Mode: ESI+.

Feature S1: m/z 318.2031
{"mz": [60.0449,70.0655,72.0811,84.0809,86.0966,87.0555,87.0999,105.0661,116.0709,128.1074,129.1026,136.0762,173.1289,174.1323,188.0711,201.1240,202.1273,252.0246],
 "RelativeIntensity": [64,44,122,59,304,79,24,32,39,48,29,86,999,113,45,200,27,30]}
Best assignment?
Likely formula C14H27N3O5 ([M+H]+, ion C14H28N3O5+). Likely class: Carboxylic acids and derivatives. Observed at 1.9 min.
Chance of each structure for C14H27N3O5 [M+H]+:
  Ser-Ile-Val, CCC(C)C(NC(=O)C(N)CO)C(=O)NC(C(=O)O)C(C)C: 0.35
  Ser-Leu-Val, CC(C)CC(NC(=O)C(N)CO)C(=O)NC(C(=O)O)C(C)C: 0.11
  something else: 0.54
Assigned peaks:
  201.1240 C9H17N2O3+
  173.1289 C8H17N2O2+
  136.0762 C8H10NO+
  128.1074 C7H14NO+
  87.0555 C3H7N2O+
  86.0966 C5H12N+
  84.0809 C5H10N+
  72.0811 C4H10N+
  70.0655 C4H8N+
  60.0449 C2H6NO+

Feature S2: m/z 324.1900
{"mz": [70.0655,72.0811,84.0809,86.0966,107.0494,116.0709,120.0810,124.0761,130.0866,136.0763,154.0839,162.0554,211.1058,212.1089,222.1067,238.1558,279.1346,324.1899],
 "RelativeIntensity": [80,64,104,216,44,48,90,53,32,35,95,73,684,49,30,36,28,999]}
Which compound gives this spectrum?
Likely formula C14H27N3O4 ([M+Na]+, ion C14H27N3NaO4+). Observed at 2.5 min.
Assigned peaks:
  324.1899 C14H27N3NaO4+ (precursor)
  238.1558 C12H20N3O2+ (C2H7NaO2 lost)
  211.1058 C8H16N2NaO3+
  162.0554 C9H8NO2+
  154.0839 C6H13NNaO2+
  136.0763 C8H10NO+
  130.0866 C6H12NO2+
  124.0761 C7H10NO+
  120.0810 C8H10N+
  116.0709 C5H10NO2+
  107.0494 C7H7O+
  86.0966 C5H12N+
  84.0809 C5H10N+
  72.0811 C4H10N+
  70.0655 C4H8N+

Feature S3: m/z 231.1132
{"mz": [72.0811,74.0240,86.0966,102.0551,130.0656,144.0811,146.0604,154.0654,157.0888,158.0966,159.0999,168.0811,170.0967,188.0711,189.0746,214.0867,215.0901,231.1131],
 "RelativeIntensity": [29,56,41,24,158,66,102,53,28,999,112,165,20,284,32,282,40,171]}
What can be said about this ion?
Neutral formula C13H14N2O2 ([M+H]+); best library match Tetrahydroharman-3-carboxylic acid, SMILES CC1NC(C(=O)O)Cc2c1[nH]c1ccccc21. A positional isomer or stereoisomer could give the same spectrum. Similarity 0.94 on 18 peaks. Observed at 2.3 min.
Assigned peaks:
  231.1131 C13H15N2O2+ (precursor)
  214.0867 C13H12NO2+ (NH3 lost)
  188.0711 C11H10NO2+ (C2H5N lost)
  170.0967 C12H12N+ (CH3NO2 lost)
  168.0811 C12H10N+ (CH5NO2 lost)
  158.0966 C11H12N+ (C2H3NO2 lost)
  154.0654 C11H8N+ (C2H7NO2 lost)
  146.0604 C9H8NO+ (C4H7NO lost)
  144.0811 C10H10N+ (C3H5NO2 lost)
  130.0656 C9H8N+ indolylmethyl (quinolinium)
  102.0551 C4H8NO2+
  74.0240 C2H4NO2+

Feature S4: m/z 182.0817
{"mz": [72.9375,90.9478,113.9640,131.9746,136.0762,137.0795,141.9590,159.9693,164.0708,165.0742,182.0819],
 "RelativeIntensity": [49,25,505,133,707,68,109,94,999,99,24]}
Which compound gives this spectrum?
Likely formula C9H11NO3 ([M+H]+, ion C9H12NO3+). Observed at 2.7 min.
Assigned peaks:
  182.0819 C9H12NO3+ (precursor)
  164.0708 C9H10NO2+ (H2O lost)
  136.0762 C8H10NO+ (CH2O2 lost)

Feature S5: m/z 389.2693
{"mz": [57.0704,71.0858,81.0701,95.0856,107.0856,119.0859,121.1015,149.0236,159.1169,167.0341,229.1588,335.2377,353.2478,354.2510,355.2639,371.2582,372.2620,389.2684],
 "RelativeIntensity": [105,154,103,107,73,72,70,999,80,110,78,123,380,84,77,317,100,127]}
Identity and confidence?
Composition C24H37O4+; not identified further. Observed at 3.8 min.
Assigned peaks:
  389.2684 C24H37O4+ (precursor)
  371.2582 C24H35O3+ (H2O lost)
  353.2478 C24H33O2+ (2 H2O lost)
  335.2377 C24H31O+ (3 H2O lost)
  229.1588 C16H21O+
  167.0341 C8H7O4+
  159.1169 C12H15+
  149.0236 C8H5O3+
  121.1015 C9H13+
  119.0859 C9H11+
  107.0856 C8H11+
  95.0856 C7H11+
  81.0701 C6H9+
  71.0858 C5H11+
  57.0704 C4H9+

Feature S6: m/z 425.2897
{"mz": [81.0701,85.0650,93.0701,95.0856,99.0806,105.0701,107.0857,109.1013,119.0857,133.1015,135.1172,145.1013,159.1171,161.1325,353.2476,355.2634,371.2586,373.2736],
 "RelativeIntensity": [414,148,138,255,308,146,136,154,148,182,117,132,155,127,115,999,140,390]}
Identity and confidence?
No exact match. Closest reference: cholic acid, CC(CCC(=O)O)C1CCC2C3C(O)CC4CC(O)CCC4(C)C3CC(O)C12C ([M+H-H2O]+ 391.2843), shifted by +34.0055 (+H2O2). Ion formula C24H41O6+. Reads as two hydroxyls across a double bond. The link is tentative. Observed at 4.4 min.
Assigned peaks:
  371.2586 C24H35O3+ (3 H2O lost)
  161.1325 C12H17+
  159.1171 C12H15+
  145.1013 C11H13+
  135.1172 C10H15+
  133.1015 C10H13+
  119.0857 C9H11+
  109.1013 C8H13+
  107.0857 C8H11+
  105.0701 C8H9+
  95.0856 C7H11+
  93.0701 C7H9+
  81.0701 C6H9+

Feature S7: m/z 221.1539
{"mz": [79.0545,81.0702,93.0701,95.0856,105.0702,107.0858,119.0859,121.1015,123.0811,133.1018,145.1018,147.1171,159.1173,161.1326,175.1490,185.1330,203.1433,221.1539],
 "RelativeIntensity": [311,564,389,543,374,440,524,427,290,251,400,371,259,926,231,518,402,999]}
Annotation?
Composition C14H21O2+; not identified further. Observed at 4.1 min.
Assigned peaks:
  221.1539 C14H21O2+ (precursor)
  203.1433 C14H19O+ (H2O lost)
  185.1330 C14H17+ (2 H2O lost)
  175.1490 C13H19+ (CH2O2 lost)
  161.1326 C12H17+ (C2H4O2 lost)
  159.1173 C12H15+ (C2H6O2 lost)
  147.1171 C11H15+ (C3H6O2 lost)
  145.1018 C11H13+ (C3H8O2 lost)
  133.1018 C10H13+ (C4H8O2 lost)
  123.0811 C8H11O+ (C6H10O lost)
  121.1015 C9H13+
  119.0859 C9H11+
  107.0858 C8H11+
  105.0702 C8H9+
  95.0856 C7H11+
  93.0701 C7H9+
  81.0702 C6H9+
  79.0545 C6H7+

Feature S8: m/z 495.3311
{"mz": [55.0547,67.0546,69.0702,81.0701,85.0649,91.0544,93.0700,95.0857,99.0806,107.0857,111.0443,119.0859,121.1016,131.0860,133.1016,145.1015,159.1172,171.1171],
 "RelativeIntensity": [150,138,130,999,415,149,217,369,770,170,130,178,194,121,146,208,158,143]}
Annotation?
Composition C28H47O7+; not identified further. Observed at 3.9 min.
Chance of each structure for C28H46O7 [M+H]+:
  Pladienolide A, CCC(O)C(C)C1OC1CC(C)C=CC=C(C)C1OC(=O)CC(O)CCC(C)(O)C(O)C=CC1C: 0.10
  CCC(O)C(C)C1OC1CC(C)C=CC=CC1OC(=O)C(C)C(O)CCC(C)(O)C(O)C=CC1C: 0.07
  CCC(O)C(C)C1OC1CC(C)(O)C=CC=C(C)C1OC(=O)CC(O)CCC(C)(O)CC=CC1C: 0.04
  CCC(O)C(C)C1OC1CC(C)C=CC=C(C)C1OC(=O)CC(O)CCC(C)(O)CCC(=O)C1C: 0.03
  something else: 0.76
Assigned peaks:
  171.1171 C13H15+
  159.1172 C12H15+
  145.1015 C11H13+
  133.1016 C10H13+
  131.0860 C10H11+
  121.1016 C9H13+
  119.0859 C9H11+
  111.0443 C6H7O2+
  107.0857 C8H11+
  99.0806 C6H11O+
  95.0857 C7H11+
  93.0700 C7H9+
  91.0544 C7H7+
  85.0649 C5H9O+
  81.0701 C6H9+
  69.0702 C5H9+
  67.0546 C5H7+
  55.0547 C4H7+

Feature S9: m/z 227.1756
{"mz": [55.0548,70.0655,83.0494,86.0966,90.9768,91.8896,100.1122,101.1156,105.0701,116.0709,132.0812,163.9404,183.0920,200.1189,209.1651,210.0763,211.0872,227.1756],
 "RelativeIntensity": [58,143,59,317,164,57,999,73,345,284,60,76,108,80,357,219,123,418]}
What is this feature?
Composition C12H23N2O2+; not identified further. Observed at 1.7 min.
Assigned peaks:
  227.1756 C12H23N2O2+ (precursor)
  209.1651 C12H21N2O+ (H2O lost)
  132.0812 C9H10N+ (C3H13NO2 lost)
  116.0709 C5H10NO2+
  105.0701 C8H9+
  100.1122 C6H14N+
  86.0966 C5H12N+
  83.0494 C5H7O+
  70.0655 C4H8N+
  55.0548 C4H7+

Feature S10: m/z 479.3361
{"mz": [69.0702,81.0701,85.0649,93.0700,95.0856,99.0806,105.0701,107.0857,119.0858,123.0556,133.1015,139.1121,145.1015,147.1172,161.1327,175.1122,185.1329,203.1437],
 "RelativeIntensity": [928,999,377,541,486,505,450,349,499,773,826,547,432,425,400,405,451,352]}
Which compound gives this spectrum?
C28H47O6+ fits the precursor and fragments; [M+H]+ of C28H46O6. Structure not assigned. Observed at 4.3 min.
Assigned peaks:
  203.1437 C14H19O+
  185.1329 C14H17+
  175.1122 C12H15O+
  161.1327 C12H17+
  147.1172 C11H15+
  145.1015 C11H13+
  139.1121 C9H15O+
  133.1015 C10H13+
  119.0858 C9H11+
  107.0857 C8H11+
  105.0701 C8H9+
  99.0806 C6H11O+
  95.0856 C7H11+
  93.0700 C7H9+
  85.0649 C5H9O+
  81.0701 C6H9+
  69.0702 C5H9+

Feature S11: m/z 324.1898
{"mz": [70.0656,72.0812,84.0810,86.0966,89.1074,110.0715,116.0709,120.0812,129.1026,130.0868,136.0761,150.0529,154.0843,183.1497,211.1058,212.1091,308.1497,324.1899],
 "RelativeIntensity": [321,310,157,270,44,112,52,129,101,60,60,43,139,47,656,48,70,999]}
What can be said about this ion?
Likely formula C14H27N3O4 ([M+Na]+, ion C14H27N3NaO4+). Observed at 2.1 min.
Assigned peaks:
  324.1899 C14H27N3NaO4+ (precursor)
  211.1058 C8H16N2NaO3+
  183.1497 C10H19N2O+
  154.0843 C6H13NNaO2+
  150.0529 C6H9NNaO2+
  136.0761 C8H10NO+
  130.0868 C6H12NO2+
  129.1026 C6H13N2O+
  120.0812 C8H10N+
  116.0709 C5H10NO2+
  110.0715 C5H8N3+
  89.1074 C4H13N2+
  86.0966 C5H12N+
  84.0810 C5H10N+
  72.0812 C4H10N+
  70.0656 C4H8N+

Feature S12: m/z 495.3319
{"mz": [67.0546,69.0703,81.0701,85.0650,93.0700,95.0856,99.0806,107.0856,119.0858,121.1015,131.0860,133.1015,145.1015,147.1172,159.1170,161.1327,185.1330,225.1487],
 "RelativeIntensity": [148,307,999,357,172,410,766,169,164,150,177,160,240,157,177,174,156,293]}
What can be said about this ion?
Composition C28H47O7+; not identified further. Observed at 4.1 min.
Chance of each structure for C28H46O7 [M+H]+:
  Pladienolide A, CCC(O)C(C)C1OC1CC(C)C=CC=C(C)C1OC(=O)CC(O)CCC(C)(O)C(O)C=CC1C: 0.10
  CCC(O)C(C)C1OC1CC(C)C=CC=CC1OC(=O)C(C)C(O)CCC(C)(O)C(O)C=CC1C: 0.07
  CCC(O)C(C)C1OC1CC(C)(O)C=CC=C(C)C1OC(=O)CC(O)CCC(C)(O)CC=CC1C: 0.04
  CCC(O)C(C)C1OC1CC(C)C=CC=C(C)C1OC(=O)CC(O)CCC(C)(O)CCC(=O)C1C: 0.03
  something else: 0.76
Assigned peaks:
  225.1487 C13H21O3+
  185.1330 C14H17+
  161.1327 C12H17+
  159.1170 C12H15+
  147.1172 C11H15+
  145.1015 C11H13+
  133.1015 C10H13+
  131.0860 C10H11+
  121.1015 C9H13+
  119.0858 C9H11+
  107.0856 C8H11+
  99.0806 C6H11O+
  95.0856 C7H11+
  93.0700 C7H9+
  85.0650 C5H9O+
  81.0701 C6H9+
  69.0703 C5H9+
  67.0546 C5H7+

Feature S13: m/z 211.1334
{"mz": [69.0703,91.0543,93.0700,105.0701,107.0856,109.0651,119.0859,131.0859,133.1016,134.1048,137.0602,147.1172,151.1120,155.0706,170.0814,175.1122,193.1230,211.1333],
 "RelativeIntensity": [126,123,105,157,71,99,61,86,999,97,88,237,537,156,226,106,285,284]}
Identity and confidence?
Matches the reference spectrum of Jasmonic acid. Formula C12H18O3, ion [M+H]+, structure CCC=CCC1C(=O)CCC1CC(=O)O. Belongs to Fatty Acyls. Observed at 2.3 min.
Assigned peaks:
  211.1333 C12H19O3+ (precursor)
  193.1230 C12H17O2+ (H2O lost)
  175.1122 C12H15O+ (2 H2O lost)
  155.0706 C8H11O3+ (*CC1C(=O)CCC1CC(=O)O)
  151.1120 C10H15O+ (*C1CCC(=O)C1CC=CCC)
  147.1172 C11H15+ (CH2O2 + H2O lost)
  137.0602 C8H9O2+ (C4H10O lost)
  133.1016 C10H13+ (C2H6O3 lost)
  131.0859 C10H11+ (C2H8O3 lost)
  119.0859 C9H11+ (C3H8O3 lost)
  109.0651 C7H9O+
  107.0856 C8H11+
  105.0701 C8H9+
  93.0700 C7H9+
  91.0543 C7H7+
  69.0703 C5H9+ (*CC=CCC)

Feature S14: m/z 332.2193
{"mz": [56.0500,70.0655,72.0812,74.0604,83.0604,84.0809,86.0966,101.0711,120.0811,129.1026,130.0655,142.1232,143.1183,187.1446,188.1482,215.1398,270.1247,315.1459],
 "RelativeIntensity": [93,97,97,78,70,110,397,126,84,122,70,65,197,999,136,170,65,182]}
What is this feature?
Likely formula C15H29N3O5 ([M+H]+, ion C15H30N3O5+). Observed at 1.8 min.
Chance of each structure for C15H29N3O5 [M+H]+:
  Thr-Leu-Val, CC(C)CC(NC(=O)C(N)C(C)O)C(=O)NC(C(=O)O)C(C)C: 0.16
  Thr-Ile-Val, CCC(C)C(NC(=O)C(N)C(C)O)C(=O)NC(C(=O)O)C(C)C: 0.11
  something else: 0.73
Assigned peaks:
  215.1398 C10H19N2O3+
  187.1446 C9H19N2O2+
  143.1183 C7H15N2O+
  142.1232 C8H16NO+
  130.0655 C9H8N+
  129.1026 C6H13N2O+
  120.0811 C8H10N+
  101.0711 C4H9N2O+
  86.0966 C5H12N+
  84.0809 C5H10N+
  83.0604 C4H7N2+
  74.0604 C3H8NO+
  72.0812 C4H10N+
  70.0655 C4H8N+
  56.0500 C3H6N+

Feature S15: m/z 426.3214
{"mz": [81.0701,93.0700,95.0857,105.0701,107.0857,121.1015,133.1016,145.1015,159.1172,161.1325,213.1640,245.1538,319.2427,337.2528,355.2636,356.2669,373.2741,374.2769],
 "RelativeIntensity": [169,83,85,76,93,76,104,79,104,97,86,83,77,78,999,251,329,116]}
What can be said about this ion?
C24H40O5, [M+NH4]+: cholic acid or an isomer (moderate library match). CC(CCC(=O)O)C1CCC2C3C(O)CC4CC(O)CCC4(C)C3CC(O)C12C. Observed at 4.4 min.
Assigned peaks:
  373.2741 C24H37O3+ (2 H2O + NH3 lost)
  355.2636 C24H35O2+ (H9NO3 lost)
  337.2528 C24H33O+ (H11NO4 lost)
  213.1640 C16H21+
  161.1325 C12H17+
  159.1172 C12H15+
  145.1015 C11H13+
  133.1016 C10H13+
  121.1015 C9H13+
  107.0857 C8H11+
  105.0701 C8H9+
  95.0857 C7H11+
  93.0700 C7H9+
  81.0701 C6H9+

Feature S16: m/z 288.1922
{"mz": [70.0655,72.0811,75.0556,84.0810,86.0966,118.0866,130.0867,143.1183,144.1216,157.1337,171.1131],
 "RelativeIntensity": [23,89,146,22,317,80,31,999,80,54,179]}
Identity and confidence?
Likely formula C13H25N3O4 ([M+H]+, ion C13H26N3O4+). Observed at 1.9 min.
Chance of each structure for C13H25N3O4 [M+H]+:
  Gly-Ile-Val, CCC(C)C(NC(=O)CN)C(=O)NC(C(=O)O)C(C)C: 0.23
  Gly-Leu-Val, CC(C)CC(NC(=O)CN)C(=O)NC(C(=O)O)C(C)C: 0.07
  something else: 0.70
Assigned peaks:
  171.1131 C8H15N2O2+
  157.1337 C8H17N2O+
  143.1183 C7H15N2O+
  118.0866 C5H12NO2+
  86.0966 C5H12N+
  75.0556 C2H7N2O+
  72.0811 C4H10N+

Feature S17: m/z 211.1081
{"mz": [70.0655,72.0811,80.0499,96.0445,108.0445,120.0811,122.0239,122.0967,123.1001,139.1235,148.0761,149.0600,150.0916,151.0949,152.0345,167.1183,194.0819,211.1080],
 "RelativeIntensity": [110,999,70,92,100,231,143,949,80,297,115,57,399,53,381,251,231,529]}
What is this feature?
Likely formula C10H14N2O3 ([M+H]+, ion C10H15N2O3+). Observed at 1.6 min.
Chance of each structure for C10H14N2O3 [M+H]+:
  NCCCCn1c(C=O)ccc1C(=O)O (in silico): 0.12
  something else: 0.88
Assigned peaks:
  211.1080 C10H15N2O3+ (precursor)
  194.0819 C10H12NO3+ (NH3 lost)
  167.1183 C9H15N2O+ (CO2 lost)
  152.0345 C7H6NO3+ (C3H9N lost)
  150.0916 C9H12NO+ (CH3NO2 lost)
  149.0600 C9H9O2+ (CH6N2O lost)
  148.0761 C9H10NO+ (CH5NO2 lost)
  139.1235 C8H15N2+ (C2O3 lost)
  122.0967 C8H12N+ (C2H3NO3 lost)
  122.0239 C6H4NO2+ (C4H11NO lost)
  120.0811 C8H10N+ (C2H5NO3 lost)
  108.0445 C6H6NO+
  96.0445 C5H6NO+
  80.0499 C5H6N+
  72.0811 C4H10N+
  70.0655 C4H8N+

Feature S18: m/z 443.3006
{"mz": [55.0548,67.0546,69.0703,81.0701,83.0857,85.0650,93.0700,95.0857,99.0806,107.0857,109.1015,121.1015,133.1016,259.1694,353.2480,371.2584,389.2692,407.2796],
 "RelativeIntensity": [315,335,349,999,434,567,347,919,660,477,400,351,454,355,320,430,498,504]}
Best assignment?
Tentative composition C24H43O7+. Observed at 4.1 min.
Assigned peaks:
  407.2796 C24H39O5+ (2 H2O lost)
  389.2692 C24H37O4+ (3 H2O lost)
  371.2584 C24H35O3+ (H8O4 lost)
  353.2480 C24H33O2+ (H10O5 lost)
  133.1016 C10H13+
  121.1015 C9H13+
  109.1015 C8H13+
  107.0857 C8H11+
  99.0806 C6H11O+
  95.0857 C7H11+
  93.0700 C7H9+
  85.0650 C5H9O+
  83.0857 C6H11+
  81.0701 C6H9+
  69.0703 C5H9+
  67.0546 C5H7+
  55.0548 C4H7+

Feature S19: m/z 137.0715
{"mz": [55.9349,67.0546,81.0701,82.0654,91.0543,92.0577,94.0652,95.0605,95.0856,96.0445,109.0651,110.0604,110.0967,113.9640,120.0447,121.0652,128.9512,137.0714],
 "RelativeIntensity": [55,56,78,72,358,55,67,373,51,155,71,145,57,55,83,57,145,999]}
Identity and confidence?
Composition C7H9N2O+; not identified further. Observed at 1.9 min.
Assigned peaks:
  137.0714 C7H9N2O+ (precursor)
  120.0447 C7H6NO+ (NH3 lost)
  110.0604 C6H8NO+ (HCN lost)
  96.0445 C5H6NO+ (C2H3N lost)
  95.0605 C5H7N2+ (C2H2O lost)
  94.0652 C6H8N+ (HNCO lost)
  82.0654 C5H8N+ (C2HNO lost)
  81.0701 C6H9+ (CN2O lost)
  67.0546 C5H7+ (C2H2N2O lost)

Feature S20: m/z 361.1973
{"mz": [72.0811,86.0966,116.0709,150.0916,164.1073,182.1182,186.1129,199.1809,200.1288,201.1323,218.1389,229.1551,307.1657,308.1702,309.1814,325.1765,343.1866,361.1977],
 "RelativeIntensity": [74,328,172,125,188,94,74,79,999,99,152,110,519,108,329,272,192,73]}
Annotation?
Likely formula C16H28N2O7 ([M+H]+, ion C16H29N2O7+). Observed at 1.5 min.
Assigned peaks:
  361.1977 C16H29N2O7+ (precursor)
  343.1866 C16H27N2O6+ (H2O lost)
  325.1765 C16H25N2O5+ (2 H2O lost)
  307.1657 C16H23N2O4+ (3 H2O lost)
  229.1551 C11H21N2O3+
  218.1389 C10H20NO4+
  200.1288 C10H18NO3+
  199.1809 C11H23N2O+
  186.1129 C9H16NO3+
  182.1182 C10H16NO2+
  164.1073 C10H14NO+
  150.0916 C9H12NO+
  116.0709 C5H10NO2+
  86.0966 C5H12N+
  72.0811 C4H10N+

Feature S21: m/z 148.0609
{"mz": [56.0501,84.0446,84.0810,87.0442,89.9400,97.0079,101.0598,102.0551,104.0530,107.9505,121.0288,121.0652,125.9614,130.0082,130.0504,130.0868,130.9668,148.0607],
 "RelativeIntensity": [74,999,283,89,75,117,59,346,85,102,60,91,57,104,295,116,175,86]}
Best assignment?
Best structure, with high confidence: glutamic acid, NC(CCC(=O)O)C(=O)O (C5H9NO4, [M+H]+). Likely class: Carboxylic acids and derivatives. Observed at 1.4 min.
Chance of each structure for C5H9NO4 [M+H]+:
  glutamic acid, NC(CCC(=O)O)C(=O)O: 0.93
  something else: 0.07
Assigned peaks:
  148.0607 C5H10NO4+ (precursor)
  130.0504 C5H8NO3+ (H2O lost)
  102.0551 C4H8NO2+ (CH2O2 lost)
  87.0442 C4H7O2+ (CH3NO2 lost)
  84.0446 C4H6NO+ (CH2O2 + H2O lost)
  56.0501 C3H6N+ (C2H4O4 lost)

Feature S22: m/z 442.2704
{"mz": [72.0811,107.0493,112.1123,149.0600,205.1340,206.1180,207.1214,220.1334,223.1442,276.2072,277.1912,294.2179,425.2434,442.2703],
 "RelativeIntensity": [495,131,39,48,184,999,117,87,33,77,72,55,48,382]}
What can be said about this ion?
Composition C25H36N3O4+; not identified further. Likely class: Phenols. Observed at 2.6 min.
Assigned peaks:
  442.2703 C25H36N3O4+ (precursor)
  425.2434 C25H33N2O4+ (NH3 lost)
  294.2179 C16H28N3O2+
  277.1912 C16H25N2O2+
  276.2072 C16H26N3O+
  220.1334 C13H18NO2+
  206.1180 C12H16NO2+
  205.1340 C12H17N2O+
  149.0600 C9H9O2+
  107.0493 C7H7O+
  72.0811 C4H10N+

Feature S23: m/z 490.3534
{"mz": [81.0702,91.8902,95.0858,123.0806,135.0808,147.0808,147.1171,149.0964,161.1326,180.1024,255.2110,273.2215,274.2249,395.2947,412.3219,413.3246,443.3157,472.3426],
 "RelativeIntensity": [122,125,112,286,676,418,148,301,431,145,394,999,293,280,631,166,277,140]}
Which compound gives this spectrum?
Composition C29H48NO5+; not identified further. Observed at 3.6 min.
Assigned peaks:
  472.3426 C29H46NO4+ (H2O lost)
  443.3157 C28H43O4+ (CH5NO lost)
  412.3219 C27H42NO2+ (C2H6O3 lost)
  395.2947 C27H39O2+ (C2H9NO3 lost)
  273.2215 C19H29O+
  255.2110 C19H27+
  180.1024 C10H14NO2+
  161.1326 C12H17+
  149.0964 C10H13O+
  147.1171 C11H15+
  147.0808 C10H11O+
  135.0808 C9H11O+
  123.0806 C8H11O+
  95.0858 C7H11+
  81.0702 C6H9+

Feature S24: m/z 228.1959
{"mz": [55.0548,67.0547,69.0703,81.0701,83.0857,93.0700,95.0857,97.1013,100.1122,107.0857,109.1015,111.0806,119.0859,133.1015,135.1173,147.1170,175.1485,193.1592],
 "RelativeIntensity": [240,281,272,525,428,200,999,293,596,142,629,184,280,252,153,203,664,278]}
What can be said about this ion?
Composition C13H26NO2+; not identified further. Observed at 4.3 min.
Assigned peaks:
  193.1592 C13H21O+ (H2O + NH3 lost)
  175.1485 C13H19+ (2 H2O + NH3 lost)
  147.1170 C11H15+ (C2H11NO2 lost)
  135.1173 C10H15+ (C3H11NO2 lost)
  133.1015 C10H13+ (C3H13NO2 lost)
  119.0859 C9H11+
  111.0806 C7H11O+
  109.1015 C8H13+
  107.0857 C8H11+
  100.1122 C6H14N+
  97.1013 C7H13+
  95.0857 C7H11+
  93.0700 C7H9+
  83.0857 C6H11+
  81.0701 C6H9+
  69.0703 C5H9+
  67.0547 C5H7+
  55.0548 C4H7+

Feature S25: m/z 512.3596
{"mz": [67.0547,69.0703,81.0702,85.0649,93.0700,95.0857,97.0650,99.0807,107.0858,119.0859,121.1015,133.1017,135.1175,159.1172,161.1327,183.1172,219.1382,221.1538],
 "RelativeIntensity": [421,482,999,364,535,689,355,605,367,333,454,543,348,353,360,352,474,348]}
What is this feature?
Likely formula C28H46O7 ([M+NH4]+, ion C28H50NO7+). Observed at 4.4 min.
Chance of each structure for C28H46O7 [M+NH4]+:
  Pladienolide A, CCC(O)C(C)C1OC1CC(C)C=CC=C(C)C1OC(=O)CC(O)CCC(C)(O)C(O)C=CC1C: 0.11
  CCC(O)C(C)C1OC1CC(C)C=CC=CC1OC(=O)C(C)C(O)CCC(C)(O)C(O)C=CC1C: 0.11
  CC=CCCC(O)C1CCC(C(O)CCCCCC(=O)CCCCC2CC(CC(C)=O)C(=O)O2)O1: 0.05
  something else: 0.73
Assigned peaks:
  221.1538 C14H21O2+
  219.1382 C14H19O2+
  183.1172 C14H15+
  161.1327 C12H17+
  159.1172 C12H15+
  135.1175 C10H15+
  133.1017 C10H13+
  121.1015 C9H13+
  119.0859 C9H11+
  107.0858 C8H11+
  99.0807 C6H11O+
  97.0650 C6H9O+
  95.0857 C7H11+
  93.0700 C7H9+
  85.0649 C5H9O+
  81.0702 C6H9+
  69.0703 C5H9+
  67.0547 C5H7+

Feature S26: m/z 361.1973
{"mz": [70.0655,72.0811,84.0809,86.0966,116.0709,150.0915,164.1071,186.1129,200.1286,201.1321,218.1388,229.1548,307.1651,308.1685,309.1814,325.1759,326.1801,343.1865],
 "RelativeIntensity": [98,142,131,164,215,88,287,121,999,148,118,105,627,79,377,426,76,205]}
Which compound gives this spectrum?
Likely formula C16H28N2O7 ([M+H]+, ion C16H29N2O7+). Observed at 1.6 min.
Assigned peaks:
  343.1865 C16H27N2O6+ (H2O lost)
  325.1759 C16H25N2O5+ (2 H2O lost)
  307.1651 C16H23N2O4+ (3 H2O lost)
  229.1548 C11H21N2O3+
  218.1388 C10H20NO4+
  200.1286 C10H18NO3+
  186.1129 C9H16NO3+
  164.1071 C10H14NO+
  150.0915 C9H12NO+
  116.0709 C5H10NO2+
  86.0966 C5H12N+
  84.0809 C5H10N+
  72.0811 C4H10N+
  70.0655 C4H8N+

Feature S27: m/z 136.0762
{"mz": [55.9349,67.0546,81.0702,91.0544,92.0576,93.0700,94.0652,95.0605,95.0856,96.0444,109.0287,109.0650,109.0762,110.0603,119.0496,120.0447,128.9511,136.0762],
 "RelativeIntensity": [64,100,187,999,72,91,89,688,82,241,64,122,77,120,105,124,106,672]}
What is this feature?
Composition C8H10NO+; not identified further. Observed at 1.5 min.
Assigned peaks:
  136.0762 C8H10NO+ (precursor)
  120.0447 C7H6NO+ (CH4 lost)
  119.0496 C8H7O+ (NH3 lost)
  110.0603 C6H8NO+ (C2H2 lost)
  109.0650 C7H9O+ (HCN lost)
  96.0444 C5H6NO+ (C3H4 lost)
  94.0652 C6H8N+ (C2H2O lost)
  93.0700 C7H9+ (HNCO lost)
  91.0544 C7H7+ (CH3NO lost)
  81.0702 C6H9+ (C2HNO lost)
  67.0546 C5H7+ (C3H3NO lost)

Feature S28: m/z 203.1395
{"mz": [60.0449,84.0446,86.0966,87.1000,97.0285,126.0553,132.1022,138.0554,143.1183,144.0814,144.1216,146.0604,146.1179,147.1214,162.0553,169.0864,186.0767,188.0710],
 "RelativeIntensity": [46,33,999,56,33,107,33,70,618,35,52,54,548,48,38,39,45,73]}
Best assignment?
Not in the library, but it fragments like Gly-Ile (CCC(C)C(NC(=O)CN)C(=O)O) offset by +14.0157 = +CH2. That gives C9H18N2O3 ([M+H]+). The scaffold is a hypothesis. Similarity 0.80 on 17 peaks. Observed at 1.9 min.
Assigned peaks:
  146.1179 C7H16NO2+ (C2H3NO lost)
  143.1183 C7H15N2O+ (C2H4O2 lost)
  132.1022 C6H14NO2+ (C3H5NO lost)
  126.0553 C6H8NO2+ (C3H11NO lost)
  86.0966 C5H12N+
  84.0446 C4H6NO+
  60.0449 C2H6NO+

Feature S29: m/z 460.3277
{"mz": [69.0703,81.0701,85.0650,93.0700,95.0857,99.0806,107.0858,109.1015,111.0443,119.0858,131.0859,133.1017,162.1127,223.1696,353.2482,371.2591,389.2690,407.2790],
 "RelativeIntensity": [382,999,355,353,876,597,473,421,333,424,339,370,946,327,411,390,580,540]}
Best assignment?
Composition C24H46NO7+; not identified further. Observed at 4.2 min.
Assigned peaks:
  407.2790 C24H39O5+ (2 H2O + NH3 lost)
  389.2690 C24H37O4+ (H9NO3 lost)
  371.2591 C24H35O3+ (H11NO4 lost)
  223.1696 C14H23O2+
  162.1127 C7H16NO3+
  133.1017 C10H13+
  131.0859 C10H11+
  119.0858 C9H11+
  111.0443 C6H7O2+
  109.1015 C8H13+
  107.0858 C8H11+
  99.0806 C6H11O+
  95.0857 C7H11+
  93.0700 C7H9+
  85.0650 C5H9O+
  81.0701 C6H9+
  69.0703 C5H9+

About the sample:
Species: Homo sapiens
Instrument: Q Exactive
Preparation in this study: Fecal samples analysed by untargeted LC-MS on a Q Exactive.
Material: feces
Clinical group: inflammatory bowel disease
Dataset: IBD Stool Samples Metabolomics
